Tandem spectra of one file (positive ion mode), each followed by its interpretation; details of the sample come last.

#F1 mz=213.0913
88.076  4;
91.054  44 C7H7+;
95.049  6 C6H7O+;
107.049  7 C7H7O+;
107.086  5;
109.065  3;
119.049  100 C8H7O+ loss of C6H6O;
120.057  4;
135.081  5;
139.076  3;
149.096  4;
167.071  7;
167.086  8 C13H11+ loss of CH2O2;
177.070  4;
195.081  8 C14H11O+ loss of H2O;
195.102  3;
196.024  10;
213.091  21 C14H13O2+ precursor
Ion formula C14H13O2+; adduct and structure open. Estimated probability 1.00. Retention 2.3 min.

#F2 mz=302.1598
85.029  100 C4H5O2+;
95.049  3;
113.060  7 C6H9O2+;
114.092  4;
144.102  6 C7H14NO2+;
197.081  66 C10H13O4+;
243.087  4;
267.085  4;
284.112  4;
285.096  3;
302.160  62 C14H24NO6+ precursor
Level 3: CAR 7:2;O2 | C14H23NO6 | [M+H]+. Retention 2.6 min.

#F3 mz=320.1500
96.081  2;
102.055  2;
123.044  2;
172.061  5 C7H10NO4+;
202.123  7 C13H16NO+;
202.159  5 C14H20N+;
230.154  64 C15H20NO+ loss of C2H2O4;
239.092  2;
240.138  6 C16H18NO+ loss of CH4O4;
246.149  13 C15H20NO2+ loss of C2H2O3;
248.128  2;
258.149  24 C16H20NO2+ loss of CH2O3;
267.086  2;
276.159  9 C16H22NO3+ loss of CO2;
285.097  3;
302.141  4;
302.177  2;
320.150  100 C17H22NO5+ precursor
Ion C17H22NO5+, likely [M+H]+ of C17H21NO5; structure open. Estimated probability 0.88. Retention 2.8 min.

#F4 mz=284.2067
87.044  5 C4H7O2+;
89.060  65 C4H9O2+;
103.039  25 C4H7O3+;
103.076  7 C5H11O2+;
133.086  58 C6H13O3+;
147.065  4;
151.096  6 C6H15O4+;
177.113  11;
195.124  5;
220.097  5;
221.102  8;
238.106  4;
239.149  100 C10H23O6+ loss of C2H7N;
248.091  6;
266.102  12;
266.141  5;
266.176  19
Ion C12H30NO6+, likely [M+NH4]+ of C12H26O6; structure open. Estimated probability 0.90. Retention 2.4 min.

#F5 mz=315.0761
97.029  100 C5H5O2+;
137.046  16 C5H5N4O+;
179.037  5 C6H11O4S+
Ion formula C11H15N4O5S+; adduct and structure open. Estimated probability 0.96. Retention 0.9 min.

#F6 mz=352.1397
140.071  3;
182.081  4 C9H12NO3+;
260.092  50 C14H14NO4+ loss of C3H8O3;
274.107  28 C15H16NO4+ loss of C2H6O3;
302.102  100 C16H16NO5+ loss of CH6O2;
316.120  4;
320.110  6;
334.130  15 C17H20NO6+ loss of H2O;
334.166  4;
352.140  70 C17H22NO7+ precursor
Ion C17H22NO7+, likely [M+H]+ of C17H21NO7; structure open. Estimated probability 0.73. Retention 3.0 min.

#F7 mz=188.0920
82.029  5;
86.060  19 C4H8NO+;
96.044  25;
98.060  3;
100.039  14;
100.076  6 C5H10NO+ loss of C3H4O3;
102.091  6;
114.055  45 C5H8NO2+ loss of C3H6O2;
128.071  96 C6H10NO2+ loss of C2H4O2;
129.055  3;
142.050  15 C6H8NO3+ loss of C2H6O;
142.086  54 C7H12NO2+ loss of CH2O2;
146.081  100 C6H12NO3+ loss of C2H2O;
156.066  36;
170.081  13 C8H12NO3+ loss of H2O;
188.092  13 C8H14NO4+ precursor
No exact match. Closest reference: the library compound, CC(=O)OCC(NC(C)C(=O)O)C(=O)O ([M+H]+ 220.0816), shifted by -31.9898 (-O2). So [M+H]+ of C8H13NO4. The scaffold is a hypothesis. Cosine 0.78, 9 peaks. Retention 2.8 min.

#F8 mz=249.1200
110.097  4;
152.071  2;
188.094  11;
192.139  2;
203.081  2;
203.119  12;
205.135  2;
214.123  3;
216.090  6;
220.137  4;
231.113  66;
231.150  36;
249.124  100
No annotation. Retention 2.5 min.

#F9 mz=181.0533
85.029  29 C4H5O2+ loss of C2H8O2S;
89.023  18 C3H5O3+ loss of C3H8OS;
89.060  12 C4H9O2+ loss of C2H4O2S;
107.086  4;
117.055  100 C5H9O3+ loss of CH4OS;
121.032  7 C4H9O2S+ loss of C2H4O2;
121.065  3;
121.101  3;
135.047  12 C5H11O2S+ loss of CH2O2;
135.081  4;
139.087  6;
149.027  7 C5H9O3S+ loss of CH4O;
153.066  3;
163.087  3;
164.071  4;
181.049  7
Ion C6H13O4S+, likely [M+H]+ of C6H12O4S; structure open. Estimated probability 0.90. Retention 1.0 min.

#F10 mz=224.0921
93.070  4 C7H9+;
121.065  100 C8H9O+;
126.092  4;
139.087  5;
164.071  52 C9H10NO2+ loss of C2H4O2;
178.123  12;
206.082  6 C11H12NO3+ loss of H2O;
206.118  35;
224.093  23 C11H14NO4+ precursor
Ion formula C11H14NO4+; adduct and structure open. Estimated probability 1.00. Retention 3.2 min.

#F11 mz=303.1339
215.119  7 C13H15N2O+ loss of C3H4O3;
243.113  100 C14H15N2O2+ loss of C2H4O2;
271.108  41 C15H15N2O3+ loss of CH4O;
275.139  3;
303.135  41 C16H19N2O4+ precursor
Ion formula C16H19N2O4+; adduct and structure open. Estimated probability 0.99. Retention 3.1 min.

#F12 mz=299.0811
75.027  46 C3H7S+;
97.029  46 C5H5O2+;
103.021  13 C4H7OS+;
115.039  4 C5H7O3+;
137.046  26 C5H5N4O+;
145.032  81 C6H9O2S+;
163.043  100 C6H11O3S+;
281.113  4
C11H14N4O4S, [M+H]+: 5'-Methylthioinosine or an isomer (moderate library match). CSCC1OC(n2cnc3c(=O)nc[nH]c32)C(O)C1O. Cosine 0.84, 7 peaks. Retention 2.8 min.

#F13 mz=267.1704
75.044  4 C3H7O2+;
83.049  2 C5H7O+;
89.060  3;
99.044  2 C5H7O2+;
101.060  4 C5H9O2+;
111.044  8 C6H7O2+;
115.075  2 C6H11O2+;
125.060  3 C7H9O2+;
129.055  7 C6H9O3+;
133.086  3;
139.039  4 C7H7O3+;
143.070  6 C7H11O3+;
203.155  9 C13H19N2+ loss of CH2O2 + H2O;
221.132  2;
231.150  46 C14H19N2O+ loss of 2 H2O;
249.125  3;
249.160  28 C14H21N2O2+ loss of H2O;
267.171  100 C14H23N2O3+ precursor
Ion formula C14H23N2O3+; adduct and structure open. Estimated probability 0.97. Retention 3.6 min.

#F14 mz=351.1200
255.078  4 C14H11N2O3+ loss of C2H8O4;
260.079  4;
269.092  4 C15H13N2O3+ loss of CH6O4;
273.087  9 C14H13N2O4+ loss of C2H6O3;
287.101  9;
287.133  4;
289.118  4 C15H17N2O4+ loss of CH2O3;
291.133  4;
297.087  7 C16H13N2O4+ loss of 3 H2O;
301.117  3;
305.111  5;
305.147  3;
315.098  39 C16H15N2O5+ loss of 2 H2O;
315.132  6;
319.129  7;
333.108  100 C16H17N2O6+ loss of H2O;
333.145  18;
351.118  58 C16H19N2O7+ precursor
Ion formula C16H19N2O7+; adduct and structure open. Estimated probability 0.90. Retention 3.2 min.

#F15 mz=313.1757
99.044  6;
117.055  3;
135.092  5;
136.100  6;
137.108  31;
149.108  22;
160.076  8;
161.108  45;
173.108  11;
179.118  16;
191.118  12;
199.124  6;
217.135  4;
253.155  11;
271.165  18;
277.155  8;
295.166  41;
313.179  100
No confident match or formula. Retention 3.1 min.

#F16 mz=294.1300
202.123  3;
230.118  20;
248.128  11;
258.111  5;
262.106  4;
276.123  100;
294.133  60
No annotation. Retention 3.5 min.

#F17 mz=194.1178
102.055  2;
103.054  2 C8H7+ loss of C3H9NO2;
107.049  3;
131.049  5;
135.044  12;
147.117  4;
148.076  3 C9H10NO+ loss of C2H6O;
148.112  66 C10H14N+ loss of CH2O2;
166.086  2 C9H12NO2+ loss of C2H4;
176.071  5;
176.107  39 C11H14NO+ loss of H2O;
194.118  100 C11H16NO2+ precursor
Level 3: related to the [M+H]+ ion of 2-Hydroxy-N-phenylpropanamide, CC(O)C(=O)Nc1ccccc1, with +C2H4 (+28.0313 Da). So [M+H]+ of C11H15NO2. The link is tentative. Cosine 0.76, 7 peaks. Retention 2.1 min.

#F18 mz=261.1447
84.045  38 C4H6NO+;
86.060  3 C4H8NO+;
86.097  100 C5H12N+;
130.050  15 C5H8NO3+;
132.102  69 C6H14NO2+;
136.076  3;
137.080  3;
142.050  4 C6H8NO3+;
169.086  4 C9H13O3+ loss of C2H8N2O2;
198.113  18 C10H16NO3+ loss of CH5NO2;
217.098  13;
243.114  4;
244.118  17 C11H18NO5+ loss of NH3;
261.144  7 C11H21N2O5+ precursor
C11H20N2O5, seen as [M+H]+. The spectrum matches gamma-Glutamylleucine, CC(C)CC(NC(=O)CCC(N)C(=O)O)C(=O)O (MSI level 2). Isomers are not excluded. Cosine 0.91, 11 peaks. Retention 2.6 min.

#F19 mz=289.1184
197.108  5 C13H13N2+ loss of C2H4O4;
210.079  3;
225.102  3 C14H13N2O+ loss of CH2O2 + H2O;
243.114  3;
245.129  17 C14H17N2O2+ loss of CO2;
271.108  78 C15H15N2O3+ loss of H2O;
289.119  100 C15H17N2O4+ precursor
Ion formula C15H17N2O4+; adduct and structure open. Estimated probability 1.00. Retention 3.3 min.

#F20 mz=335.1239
174.067  6;
198.091  6 C13H12NO+;
215.120  9;
229.098  22 C13H13N2O2+;
243.114  34 C14H15N2O2+ loss of C2H4O4;
245.093  22 C13H13N2O3+ loss of C3H6O3;
257.093  13 C14H13N2O3+ loss of C2H6O3;
259.108  6 C14H15N2O3+ loss of C2H4O3;
271.108  100 C15H15N2O3+ loss of CH2O2 + H2O;
273.124  5 C15H17N2O3+ loss of CH2O3;
281.092  12 C16H13N2O3+ loss of 3 H2O;
287.103  23 C15H15N2O4+ loss of CH4O2;
289.118  16 C15H17N2O4+ loss of CH2O2;
299.103  25 C16H15N2O4+ loss of 2 H2O;
305.114  5 C15H17N2O5+ loss of CH2O;
317.113  26 C16H17N2O5+ loss of H2O;
317.149  12;
335.122  26 C16H19N2O6+ precursor
Ion formula C16H19N2O6+; adduct and structure open. Estimated probability 0.99. Retention 3.3 min.

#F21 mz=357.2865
96.081  7 C6H10N+;
111.044  6 C6H7O2+;
114.092  35 C6H12NO+;
131.118  10 C6H15N2O+;
143.070  5 C7H11O3+;
209.165  7 C12H21N2O+;
227.176  32 C12H23N2O2+;
229.086  5;
244.202  24 C12H26N3O2+;
247.096  5;
275.092  6;
293.105  7;
321.100  7;
322.095  5;
339.114  7;
340.102  6;
340.260  14 C18H34N3O3+ loss of NH3;
357.286  100 C18H37N4O3+ precursor
Ion C18H37N4O3+, likely [M+H]+ of C18H36N4O3; structure open. Estimated probability 0.95. Retention 2.7 min.
Candidates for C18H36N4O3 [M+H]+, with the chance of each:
15% NCCCCCC(=O)NCCCCCC(=O)NCCCCCC(N)=O (in silico)
85% not listed

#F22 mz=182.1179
149.084  3;
164.107  100 C10H14NO+ loss of H2O;
182.118  45 C10H16NO2+ precursor
Ion C10H16NO2+, likely [M+H]+ of C10H15NO2; structure open. Estimated probability 0.98. Retention 3.1 min.

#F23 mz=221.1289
160.100  4;
175.124  9 C11H15N2+ loss of CH2O2;
188.095  6;
203.081  3;
203.118  100 C12H15N2O+ loss of H2O;
221.129  71 C12H17N2O2+ precursor
Ion C12H17N2O2+, likely [M+H]+ of C12H16N2O2; structure open. Estimated probability 0.80. Retention 3.0 min.

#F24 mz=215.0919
85.029  18 C4H5O2+;
87.008  32 C3H3O3+;
87.044  83 C4H7O2+;
95.049  17 C6H7O+;
95.086  21 C7H11+;
99.008  16 C4H3O3+;
109.065  13 C7H9O+;
111.044  45 C6H7O2+;
123.081  26 C8H11O+ loss of C2H4O4;
129.055  66 C6H9O3+ loss of C4H6O2;
133.101  12;
139.039  11 C7H7O3+ loss of C3H8O2;
141.055  20 C7H9O3+ loss of C3H6O2;
151.076  14 C9H11O2+ loss of CH2O2 + H2O;
157.050  100 C7H9O4+ loss of C3H6O;
169.086  48 C9H13O3+ loss of CH2O2;
179.107  13;
215.092  90 C10H15O5+ precursor
Ion C10H15O5+, likely [M+H]+ of C10H14O5; structure open. Estimated probability 0.77. Retention 3.5 min.

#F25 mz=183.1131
82.065  4;
95.061  6 C5H7N2+ loss of C4H8O2;
95.086  3;
109.065  3;
113.964  7;
121.076  8 C7H9N2+ loss of C2H6O2;
123.044  3;
123.081  3;
123.092  11 C7H11N2+ loss of C2H4O2;
124.076  6 C7H10NO+ loss of C2H5NO;
137.097  3;
137.107  16 C8H13N2+ loss of CH2O2;
165.103  100 C9H13N2O+ loss of H2O;
183.113  67 C9H15N2O2+ precursor
Ion C9H15N2O2+, likely [M+H]+ of C9H14N2O2; structure open. Estimated probability 0.80. Retention 2.1 min.

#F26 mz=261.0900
101.042  15 C5H9S+;
112.076  5 C6H10NO+;
140.071  4 C7H10NO2+;
172.043  100 C7H10NO2S+ loss of C3H7NO2;
215.086  5 C9H15N2O2S+ loss of CH2O2;
244.064  7 C10H14NO4S+ loss of NH3;
261.090  11 C10H17N2O4S+ precursor
Ion C10H17N2O4S+, likely [M+H]+ of C10H16N2O4S; structure open. Estimated probability 0.93. Retention 1.4 min.

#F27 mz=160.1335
79.055  18 C6H7+ loss of C2H11NO2;
81.070  11 C6H9+ loss of C2H9NO2;
83.049  3;
83.086  48 C6H11+ loss of C2H7NO2;
86.060  9 C4H8NO+ loss of C4H10O;
97.101  100 C7H13+ loss of CH5NO2;
100.076  4 C5H10NO+ loss of C3H8O;
100.112  9 C6H14N+ loss of C2H4O2;
107.086  31 C8H11+ loss of 2 H2O + NH3;
125.096  70 C8H13O+ loss of H2O + NH3;
142.123  18 C8H16NO+ loss of H2O;
143.107  8 C8H15O2+ loss of NH3;
160.133  4 C8H18NO2+ precursor
Ion formula C8H18NO2+; adduct and structure open. Estimated probability 1.00. Retention 3.1 min.

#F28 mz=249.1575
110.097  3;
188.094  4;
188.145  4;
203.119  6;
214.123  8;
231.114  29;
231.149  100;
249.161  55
Unknown. Retention 2.5 min.

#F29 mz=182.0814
94.065  4 C6H8N+ loss of C3H4O3;
98.060  1;
112.076  3 C6H10NO+ loss of C3H2O2;
122.060  3 C7H8NO+ loss of C2H4O2;
136.076  3 C8H10NO+ loss of CH2O2;
137.084  4 C8H11NO+•;
140.071  26 C7H10NO2+ loss of C2H2O;
154.050  1;
154.086  1;
164.071  11 C9H10NO2+ loss of H2O;
164.107  4;
164.129  1;
182.081  100 C9H12NO3+ precursor
Ion formula C9H12NO3+; adduct and structure open. Estimated probability 1.00. Retention 2.4 min.

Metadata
Source given for the study: environmental samples
MS platform: Q Exactive
Sample: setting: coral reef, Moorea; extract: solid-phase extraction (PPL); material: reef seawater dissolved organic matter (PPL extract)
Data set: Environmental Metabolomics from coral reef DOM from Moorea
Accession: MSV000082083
